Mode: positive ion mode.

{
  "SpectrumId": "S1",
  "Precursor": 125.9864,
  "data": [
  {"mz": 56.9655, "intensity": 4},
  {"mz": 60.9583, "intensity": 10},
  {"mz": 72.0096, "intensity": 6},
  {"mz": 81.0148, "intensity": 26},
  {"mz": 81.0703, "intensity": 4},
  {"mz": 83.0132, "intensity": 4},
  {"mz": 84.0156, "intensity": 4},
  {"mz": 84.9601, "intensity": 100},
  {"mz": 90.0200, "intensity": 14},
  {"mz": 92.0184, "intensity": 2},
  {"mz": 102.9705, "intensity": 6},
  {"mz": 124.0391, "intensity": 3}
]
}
Unassigned. Retention 38.9 min.

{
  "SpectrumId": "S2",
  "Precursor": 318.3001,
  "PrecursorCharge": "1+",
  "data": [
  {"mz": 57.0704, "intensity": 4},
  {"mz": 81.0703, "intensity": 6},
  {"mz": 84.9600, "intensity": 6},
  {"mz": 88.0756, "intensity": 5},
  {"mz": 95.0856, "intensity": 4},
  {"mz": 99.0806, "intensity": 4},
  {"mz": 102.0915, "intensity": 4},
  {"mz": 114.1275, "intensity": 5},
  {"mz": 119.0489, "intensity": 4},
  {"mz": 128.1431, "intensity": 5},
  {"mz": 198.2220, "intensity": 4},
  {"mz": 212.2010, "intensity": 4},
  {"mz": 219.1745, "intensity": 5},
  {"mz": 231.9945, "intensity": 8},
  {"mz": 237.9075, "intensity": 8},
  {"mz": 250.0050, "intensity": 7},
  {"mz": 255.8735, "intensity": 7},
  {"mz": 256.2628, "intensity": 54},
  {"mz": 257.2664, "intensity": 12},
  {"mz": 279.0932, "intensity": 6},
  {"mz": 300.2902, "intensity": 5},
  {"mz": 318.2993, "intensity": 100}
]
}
The ion is C18H40NO3+. Retention 38.9 min.

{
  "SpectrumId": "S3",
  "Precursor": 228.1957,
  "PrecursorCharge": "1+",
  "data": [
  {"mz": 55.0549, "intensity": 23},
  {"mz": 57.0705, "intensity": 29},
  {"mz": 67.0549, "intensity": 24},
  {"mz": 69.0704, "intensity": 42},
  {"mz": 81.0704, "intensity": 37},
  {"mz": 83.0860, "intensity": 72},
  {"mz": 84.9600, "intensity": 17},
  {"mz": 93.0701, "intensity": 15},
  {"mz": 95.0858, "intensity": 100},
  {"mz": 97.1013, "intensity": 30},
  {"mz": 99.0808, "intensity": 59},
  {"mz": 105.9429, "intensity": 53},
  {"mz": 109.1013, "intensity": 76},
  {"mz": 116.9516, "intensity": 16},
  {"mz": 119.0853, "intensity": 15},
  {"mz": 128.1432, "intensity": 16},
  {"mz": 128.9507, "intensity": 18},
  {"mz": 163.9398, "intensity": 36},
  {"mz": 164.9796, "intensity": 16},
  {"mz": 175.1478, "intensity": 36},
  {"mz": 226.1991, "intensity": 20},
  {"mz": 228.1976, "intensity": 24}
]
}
The ion is C13H26NO2+. Retention 38.9 min.

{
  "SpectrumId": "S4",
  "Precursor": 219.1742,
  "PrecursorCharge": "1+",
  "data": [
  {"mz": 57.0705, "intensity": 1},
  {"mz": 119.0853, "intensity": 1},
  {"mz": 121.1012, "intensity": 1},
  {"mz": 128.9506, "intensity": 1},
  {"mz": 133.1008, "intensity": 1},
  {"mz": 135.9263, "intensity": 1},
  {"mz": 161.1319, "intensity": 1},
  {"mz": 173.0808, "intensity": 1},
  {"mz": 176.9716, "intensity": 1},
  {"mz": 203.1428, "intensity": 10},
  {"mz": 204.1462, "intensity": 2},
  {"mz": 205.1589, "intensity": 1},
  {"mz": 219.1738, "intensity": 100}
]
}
The ion is C15H23O+. May be an in-source fragment. Retention 38.9 min.

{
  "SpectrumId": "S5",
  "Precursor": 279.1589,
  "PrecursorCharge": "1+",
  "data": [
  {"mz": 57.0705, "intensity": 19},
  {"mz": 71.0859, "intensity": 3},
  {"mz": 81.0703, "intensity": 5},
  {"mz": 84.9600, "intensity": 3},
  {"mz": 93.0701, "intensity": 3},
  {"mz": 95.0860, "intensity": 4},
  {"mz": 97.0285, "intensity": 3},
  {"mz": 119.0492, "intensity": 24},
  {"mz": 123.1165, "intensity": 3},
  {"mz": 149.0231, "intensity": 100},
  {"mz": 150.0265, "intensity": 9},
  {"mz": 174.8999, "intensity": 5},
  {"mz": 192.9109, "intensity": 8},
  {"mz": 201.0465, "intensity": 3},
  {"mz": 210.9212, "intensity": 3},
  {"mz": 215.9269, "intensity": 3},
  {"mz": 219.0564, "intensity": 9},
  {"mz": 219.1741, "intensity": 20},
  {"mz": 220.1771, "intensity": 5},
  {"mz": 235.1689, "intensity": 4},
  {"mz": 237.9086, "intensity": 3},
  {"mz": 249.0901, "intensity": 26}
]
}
Ion C16H23O4+, likely [M+H]+ of C16H22O4; structure open. Likely class: Benzene and substituted derivatives. Retention 38.9 min.
Ranked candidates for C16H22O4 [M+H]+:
  Dibutyl phthalate, CCCCOC(=O)c1ccccc1C(=O)OCCCC 18%
  Diisobutyl phthalate, CC(C)COC(=O)c1ccccc1C(=O)OCC(C)C 6%
  MEHP, CCCCC(CC)COC(=O)c1ccccc1C(=O)O 3%
  other 73%

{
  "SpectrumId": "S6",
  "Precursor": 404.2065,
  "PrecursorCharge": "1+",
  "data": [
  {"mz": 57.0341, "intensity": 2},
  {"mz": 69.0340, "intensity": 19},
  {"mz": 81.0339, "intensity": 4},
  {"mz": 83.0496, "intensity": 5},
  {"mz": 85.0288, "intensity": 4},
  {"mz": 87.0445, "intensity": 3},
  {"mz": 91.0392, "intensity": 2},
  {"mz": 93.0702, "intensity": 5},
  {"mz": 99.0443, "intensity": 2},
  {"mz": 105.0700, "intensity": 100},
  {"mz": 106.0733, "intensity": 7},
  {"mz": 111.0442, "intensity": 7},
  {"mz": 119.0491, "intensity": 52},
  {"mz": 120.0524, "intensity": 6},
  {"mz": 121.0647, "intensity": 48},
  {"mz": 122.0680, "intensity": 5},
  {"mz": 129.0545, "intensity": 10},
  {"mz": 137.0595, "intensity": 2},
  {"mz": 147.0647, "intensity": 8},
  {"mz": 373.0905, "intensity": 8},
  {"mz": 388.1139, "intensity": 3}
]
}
Assigned ions: 147.0647 C6H11O4+, 129.0545 C6H9O3+, 121.0647 C8H9O+, 119.0491 C8H7O+, 105.0700 C8H9+, 69.0340 C4H5O+. Ion C22H30NO6+, likely [M+NH4]+ of C22H26O6; structure open. Retention 38.9 min.
Ranked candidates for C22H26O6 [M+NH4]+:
  Cc1ccc(C2OC3COC(c4ccc(C)cc4)OC3C(C(O)CO)O2)cc1 47%
  Cc1ccc(C2OCC(C(O)C(O)C3COC(c4ccc(C)cc4)O3)O2)cc1 9%
  Cc1ccccc1C1OC2COC(c3ccccc3C)OC2C(C(O)CO)O1 4%
  Cc1ccc(C2OCC(C3OC(c4ccc(C)cc4)OC3C(O)CO)O2)cc1 3%
  other 37%

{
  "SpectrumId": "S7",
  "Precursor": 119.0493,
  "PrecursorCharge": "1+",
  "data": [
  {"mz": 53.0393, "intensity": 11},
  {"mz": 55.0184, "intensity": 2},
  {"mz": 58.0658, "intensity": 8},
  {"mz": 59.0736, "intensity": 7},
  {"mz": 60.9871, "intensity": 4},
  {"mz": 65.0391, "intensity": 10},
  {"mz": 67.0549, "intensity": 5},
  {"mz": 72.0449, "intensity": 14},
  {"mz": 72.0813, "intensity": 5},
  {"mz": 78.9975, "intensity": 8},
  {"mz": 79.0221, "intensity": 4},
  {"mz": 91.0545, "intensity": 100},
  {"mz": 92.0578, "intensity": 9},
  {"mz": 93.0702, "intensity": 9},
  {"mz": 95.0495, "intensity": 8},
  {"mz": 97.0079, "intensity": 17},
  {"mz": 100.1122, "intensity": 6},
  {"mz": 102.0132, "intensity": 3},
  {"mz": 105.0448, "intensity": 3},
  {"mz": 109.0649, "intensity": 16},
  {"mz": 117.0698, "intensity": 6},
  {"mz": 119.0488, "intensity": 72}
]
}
The ion is C8H7O+. May be an in-source fragment. Retention 38.9 min.

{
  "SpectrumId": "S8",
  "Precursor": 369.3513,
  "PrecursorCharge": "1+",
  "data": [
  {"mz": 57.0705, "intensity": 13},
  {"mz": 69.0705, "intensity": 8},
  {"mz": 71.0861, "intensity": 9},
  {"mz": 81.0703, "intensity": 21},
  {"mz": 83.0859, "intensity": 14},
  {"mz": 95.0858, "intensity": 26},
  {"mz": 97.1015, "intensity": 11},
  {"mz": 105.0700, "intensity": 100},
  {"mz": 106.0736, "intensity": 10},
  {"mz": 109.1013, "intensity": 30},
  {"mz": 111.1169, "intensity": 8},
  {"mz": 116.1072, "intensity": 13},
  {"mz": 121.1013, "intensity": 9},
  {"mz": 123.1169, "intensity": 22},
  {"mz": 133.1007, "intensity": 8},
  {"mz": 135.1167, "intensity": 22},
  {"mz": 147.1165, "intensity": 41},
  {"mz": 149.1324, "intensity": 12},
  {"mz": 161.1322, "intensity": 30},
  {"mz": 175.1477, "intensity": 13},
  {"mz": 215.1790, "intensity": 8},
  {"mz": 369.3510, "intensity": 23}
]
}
The ion is C27H45+. Likely class: Steroids and steroid derivatives. Retention 38.9 min.

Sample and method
Sample origin: Nelumbo nucifera
Acquired on: Q Exactive
Study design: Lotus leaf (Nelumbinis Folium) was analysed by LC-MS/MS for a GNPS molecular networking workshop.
Material: leaf
Method: Q Exactive
Dataset: Workshop molecular network
Keywords: Lotus leaf (Nelumbinis Folium), GNPS
Accession: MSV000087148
